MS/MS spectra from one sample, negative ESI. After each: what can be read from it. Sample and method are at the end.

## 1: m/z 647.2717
strong (>30%): 165.0194 [C8H5O4-] 179.0351 [C9H7O4-] 180.0429 [C9H8O4-•] 195.0664 [C10H11O4-] 225.0769 [C11H13O5-] 599.2501 [C32H39O11- (loss of CH4O2)]
medium (5-30%): 137.0246 [C7H5O3-] 181.0508 [C9H9O4-] 196.0740 [C10H12O4-•] 211.0976 [C11H15O4-]
Annotation?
Likely formula C33H44O13 ([M-H]-, ion C33H43O13-). Estimated probability 0.94. Energy setting: 27.5.
Candidates for C33H44O13 [M-H]-, with the chance of each: COc1cc(CC(CO)C(CO)Cc2cc(OC)c(OC(CO)C(O)c3cc(OC)c(O)c(OC)c3)c(OC)c2)cc(OC)c1O (in silico), p=0.15; none of these, p=0.85

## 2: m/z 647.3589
strong (>30%): 133.0297 [C8H5O2-] 647.3588 [C39H51O8- precursor]
medium (5-30%): 151.0403 [C8H7O3-] 161.0247 [C9H5O3-] 557.3630 [C37H49O4- (loss of C2H2O4)] 603.3672
weak (<5%): 135.0454 [C8H7O2-] 160.0168 175.0401 [C10H7O3-] 177.0192 [C9H5O4-]
What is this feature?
Composition C39H51O8-; not identified further. Estimated probability 1.00. Energy setting: 27.5.

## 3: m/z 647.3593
strong (>30%): 135.0454 [C8H7O2-] 161.0246 [C9H5O3-] 179.0351 [C9H7O4-] 647.3591 [C39H51O8- precursor]
medium (5-30%): 133.0297 [C8H5O2-] 603.3690 [C38H51O6- (loss of CO2)]
weak (<5%): 134.0383 136.0490 177.0191 [C9H5O4-] 180.0388
Best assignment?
Composition C39H51O8-; not identified further. Estimated probability 1.00. Energy setting: 27.5.

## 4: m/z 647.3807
strong (>30%): 647.3804 [C36H55O10- precursor]
medium (5-30%): 59.0138 [C2H3O2-] 71.0139 [C3H3O2-] 89.0246 [C3H5O3-] 101.0245 [C4H5O3-] 439.3243
weak (<5%): 61.9881 85.0296 [C4H5O2-] 113.0244 [C5H5O3-] 441.3398
Annotation?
Composition C36H55O10-; not identified further. Estimated probability 0.98. Energy setting: 27.5.

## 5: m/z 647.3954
strong (>30%): 160.0167 175.0401 [C10H7O3-] 647.3955 [C40H55O7- precursor]
medium (5-30%): 132.0218 133.0297 [C8H5O2-] 177.0194 [C9H5O4-] 632.3718 [C39H52O7-•]
weak (<5%): 105.0347 [C7H5O-] 134.0379 161.0217
Annotation?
Likely formula C40H56O7 ([M-H]-, ion C40H55O7-). Likely class: Prenol lipids. Estimated probability 1.00. Energy setting: 27.5.
Candidates for C40H56O7 [M-H]-, with the chance of each: Eucalyptolic acid, COc1cc(C=CC(=O)OC2C(O)CC3(C)C(CCC4(C)C3CC=C3C5CC(C)(C)CCC5(C(=O)O)CCC34C)C2(C)C)ccc1O, p=0.07; COc1ccc(C=CC(=O)OC2C(O)CC3(C)C(CCC4(C)C3CC=C3C5C(C)C(C)CCC5(C(=O)O)CCC34C)C2(C)C)cc1O, p=0.03; none of these, p=0.90

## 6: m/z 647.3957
strong (>30%): 133.0297 [C8H5O2-] 160.0167 175.0401 [C10H7O3-] 647.3955 [C40H55O7- precursor]
medium (5-30%): 132.0219 177.0193 [C9H5O4-] 632.3724 [C39H52O7-•]
weak (<5%): 105.0347 [C7H5O-] 134.0379 149.0608 [C9H9O2-]
Identity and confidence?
Likely formula C40H56O7 ([M-H]-, ion C40H55O7-). Likely class: Prenol lipids. Estimated probability 1.00. Energy setting: 27.5.
Candidates for C40H56O7 [M-H]-, with the chance of each: Eucalyptolic acid, COc1cc(C=CC(=O)OC2C(O)CC3(C)C(CCC4(C)C3CC=C3C5CC(C)(C)CCC5(C(=O)O)CCC34C)C2(C)C)ccc1O, p=0.07; COc1ccc(C=CC(=O)OC2C(O)CC3(C)C(CCC4(C)C3CC=C3C5C(C)C(C)CCC5(C(=O)O)CCC34C)C2(C)C)cc1O, p=0.03; none of these, p=0.90

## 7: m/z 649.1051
strong (>30%): 125.0246 [C6H5O3-] 169.0144 [C7H5O5-] 649.1049 [C28H25O18- precursor]
medium (5-30%): 116.9287 123.0090 168.0067 [C7H4O5-•] 183.0300 [C8H7O5-] 211.0250 [C9H7O6-] 479.0837 [C21H19O13-] 497.0933
Best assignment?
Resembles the [M-H]- spectrum of 1,2,6-Trigalloylglucose (O=C(OCC1OC(OC(=O)c2cc(O)c(O)c(O)c2)C(OC(=O)c2cc(O)c(O)c(O)c2)C(O)C1O)c1cc(O)c(O)c(O)c1, m/z 635.0890); the precursor differs by +CH2. Ion C28H25O18-, neutral C28H26O18. Probably one more CH2 (methylated form or homolog); the site is not known. The link is tentative. Energy setting: 27.5.

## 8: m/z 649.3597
strong (>30%): 59.0138 [C2H3O2-] 649.3597 [C35H53O11- precursor]
medium (5-30%): 71.0139 [C3H3O2-] 89.0245 [C3H5O3-] 101.0246 [C4H5O3-] 113.0246 [C5H5O3-] 441.3019 [C28H41O4-]
weak (<5%): 85.0295 [C4H5O2-] 95.0138 [C5H3O2-] 119.0352 [C4H7O4-]
Identity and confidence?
Likely formula C35H54O11 ([M-H]-, ion C35H53O11-). Estimated probability 0.99. Energy setting: 27.5.

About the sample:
Study organism: Callistemon rigidus
Instrument: Q Exactive
Data set: Reference metabolome of Callistemon rigidus, several tissues, redundant spectra removed
